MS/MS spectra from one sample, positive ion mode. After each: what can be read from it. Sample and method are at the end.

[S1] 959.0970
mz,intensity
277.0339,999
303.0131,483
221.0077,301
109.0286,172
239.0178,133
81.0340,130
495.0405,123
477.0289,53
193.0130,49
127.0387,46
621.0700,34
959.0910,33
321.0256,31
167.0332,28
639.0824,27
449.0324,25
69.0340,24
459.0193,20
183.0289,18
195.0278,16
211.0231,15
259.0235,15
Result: Ion formula C40H31O28+; adduct and structure open. Likely class: Tannins. Elutes at 210 s.
Peak assignments: 959.0910 C40H31O28+ (precursor); 495.0405 C20H15O15+; 477.0289 C20H13O14+; 277.0339 C13H9O7+; 239.0178 C10H7O7+; 193.0130 C9H5O5+; 109.0286 C6H5O2+; 81.0340 C5H5O+

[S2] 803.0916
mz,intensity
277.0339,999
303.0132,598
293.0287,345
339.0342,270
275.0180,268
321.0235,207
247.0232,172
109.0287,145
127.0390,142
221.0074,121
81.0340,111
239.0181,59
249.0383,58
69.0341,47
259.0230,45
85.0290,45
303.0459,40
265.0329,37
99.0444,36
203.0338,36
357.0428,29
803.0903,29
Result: Ion formula C34H27O23+; adduct and structure open. Likely class: Tannins. Elutes at 224 s.
Peak assignments: 803.0903 C34H27O23+ (precursor); 339.0342 C14H11O10+; 321.0235 C14H9O9+; 293.0287 C13H9O8+; 277.0339 C13H9O7+; 275.0180 C13H7O7+; 259.0230 C13H7O6+; 249.0383 C12H9O6+; 247.0232 C12H7O6+; 239.0181 C10H7O7+; 109.0287 C6H5O2+; 85.0290 C4H5O2+; 81.0340 C5H5O+; 69.0341 C4H5O+

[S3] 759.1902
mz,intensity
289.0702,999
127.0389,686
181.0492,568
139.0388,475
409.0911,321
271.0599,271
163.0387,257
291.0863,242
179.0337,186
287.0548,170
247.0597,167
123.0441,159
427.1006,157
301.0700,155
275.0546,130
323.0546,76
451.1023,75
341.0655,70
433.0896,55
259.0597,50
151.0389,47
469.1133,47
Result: C39H35O16+; most likely C39H34O16 as [M+H]+. No structure assigned. Likely class: Flavonoids. Elutes at 250 s.
Peak assignments: 469.1133 C24H21O10+; 451.1023 C24H19O9+; 433.0896 C24H17O8+; 427.1006 C22H19O9+; 409.0911 C22H17O8+; 341.0655 C18H13O7+; 323.0546 C18H11O6+; 301.0700 C16H13O6+; 291.0863 C15H15O6+; 289.0702 C15H13O6+; 287.0548 C15H11O6+; 275.0546 C14H11O6+; 271.0599 C15H11O5+; 259.0597 C14H11O5+; 247.0597 C13H11O5+; 181.0492 C9H9O4+; 179.0337 C9H7O4+; 163.0387 C9H7O3+; 151.0389 C8H7O3+; 139.0388 C7H7O3+; 123.0441 C7H7O2+

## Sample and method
Source: Acer saccharum
Instrument: Orbitrap Fusion
Setting: botanical garden, adult live plants
Material: leaf
Title: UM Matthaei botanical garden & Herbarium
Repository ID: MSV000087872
